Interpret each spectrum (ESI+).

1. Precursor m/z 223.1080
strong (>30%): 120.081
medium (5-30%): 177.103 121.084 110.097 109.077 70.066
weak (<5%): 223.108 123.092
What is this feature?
Ion C11H15N2O3+, likely [M+H]+ of C11H14N2O3; structure open. Class: Carboxylic acids and derivatives. (p = 0.97). It comes off at 0.6 min.
Assigned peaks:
  70.066 C4H8N+
  109.077 C6H9N2+
  110.097 C7H12N+
  120.081 C8H10N+
  123.092 C7H11N2+
  177.103 C10H13N2O+
  223.108 precursor

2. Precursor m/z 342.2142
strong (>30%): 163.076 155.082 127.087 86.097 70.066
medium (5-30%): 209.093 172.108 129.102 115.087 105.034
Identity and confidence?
Ion C15H28N5O4+, likely [M+H]+ of C15H27N5O4; structure open. (p = 0.88). It comes off at 0.6 min.
Assigned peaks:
  70.066 C4H8N+
  86.097 C5H12N+
  105.034 C7H5O+
  115.087 C5H11N2O+
  127.087 C6H11N2O+
  129.102 C6H13N2O+
  155.082 C7H11N2O2+
  163.076 C10H11O2+
  172.108 C7H14N3O2+
  209.093 C10H13N2O3+

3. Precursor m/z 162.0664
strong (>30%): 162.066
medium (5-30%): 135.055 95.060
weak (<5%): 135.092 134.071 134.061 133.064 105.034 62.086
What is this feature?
The ion is C8H8N3O+. (p = 0.96). It comes off at 0.7 min.
Assigned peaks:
  95.060 C5H7N2+
  105.034 C7H5O+
  133.064 C7H7N3+•
  134.071 C7H8N3+
  135.055 C7H7N2O+
  162.066 precursor

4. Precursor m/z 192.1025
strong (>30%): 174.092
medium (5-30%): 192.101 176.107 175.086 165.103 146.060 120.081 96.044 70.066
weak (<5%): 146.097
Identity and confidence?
The ion is C11H14NO2+. (p = 0.99). It comes off at 0.7 min.
Assigned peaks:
  70.066 C4H8N+
  96.044 C5H6NO+
  120.081 C8H10N+
  146.060 C9H8NO+
  146.097 C10H12N+
  174.092 C11H12NO+
  192.101 precursor

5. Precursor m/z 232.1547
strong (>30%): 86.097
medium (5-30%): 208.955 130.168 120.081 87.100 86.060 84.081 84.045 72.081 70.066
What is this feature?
Unknown. It comes off at 0.9 min.

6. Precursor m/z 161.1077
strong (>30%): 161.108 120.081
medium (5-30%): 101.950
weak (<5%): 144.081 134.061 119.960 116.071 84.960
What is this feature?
The ion is C10H13N2+. (p = 0.99). It comes off at 2.2 min.
Assigned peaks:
  120.081 C8H10N+
  144.081 C10H10N+
  161.108 precursor

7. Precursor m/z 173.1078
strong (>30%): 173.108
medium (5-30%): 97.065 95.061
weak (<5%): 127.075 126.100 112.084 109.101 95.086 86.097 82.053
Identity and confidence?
The ion is C11H13N2+. (p = 0.96). It comes off at 2.3 min.
Assigned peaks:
  95.061 C5H7N2+
  95.086 C7H11+
  173.108 precursor

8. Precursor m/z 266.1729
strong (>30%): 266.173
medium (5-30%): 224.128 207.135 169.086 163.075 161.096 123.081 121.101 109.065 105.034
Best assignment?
Ion C13H25NNaO3+, likely [M+Na]+ of C13H25NO3; structure open. Class: Fatty Acyls. Another ion of the same compound would help confirm this. (p = 0.92). It comes off at 3.9 min.
Assigned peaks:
  105.034 C7H5O+
  109.065 C7H9O+
  121.101 C9H13+
  123.081 C8H11O+
  161.096 C11H13O+
  169.086 C9H13O3+
  207.135 C11H20NaO2+
  266.173 precursor

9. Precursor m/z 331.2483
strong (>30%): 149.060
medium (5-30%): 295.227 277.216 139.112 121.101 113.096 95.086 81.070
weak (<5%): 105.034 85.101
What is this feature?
Ion formula probably C18H35O5+. (p = 0.51). It comes off at 4.7 min.
Assigned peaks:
  81.070 C6H9+
  85.101 C6H13+
  95.086 C7H11+
  105.034 C7H5O+
  113.096 C7H13O+
  121.101 C9H13+
  139.112 C9H15O+
  149.060 C9H9O2+
  277.216 C18H29O2+
  295.227 C18H31O3+

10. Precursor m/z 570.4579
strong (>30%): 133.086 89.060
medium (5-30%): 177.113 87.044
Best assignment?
Ion C29H64NO9+, likely [M+NH4]+ of C29H60O9; structure open. Class: Organooxygen compounds. (p = 0.95). It comes off at 6.7 min.
Assigned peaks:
  87.044 C4H7O2+
  89.060 C4H9O2+
  133.086 C6H13O3+
  177.113 C8H17O4+
Structure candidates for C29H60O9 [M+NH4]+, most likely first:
  CCCCCCCCCCCC(C)OCCOCCOCCOCCOCCOCCOCCOCCO (0.26)
  CCCCCCCCCCCCCOCCOCCOCCOCCOCCOCCOCCOCCO (0.14)
  CCCCCCCCCCC(CC)OCCOCCOCCOCCOCCOCCOCCOCCO (in silico) (0.04)
  CCCCCCC(CCCCCC)OCCOCCOCCOCCOCCOCCOCCOCCO (in silico) (0.03)
  none of these (0.53)

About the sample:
Species: Homo sapiens
Acquired on: Q Exactive
Sample metadata: material: tooth crown (enamel and dentin); method: C18 LC-MS/MS positive mode DDA, Q Exactive; treatment: hydrogen peroxide bleaching
Title: phase 3 300 human teeth samples
Keywords: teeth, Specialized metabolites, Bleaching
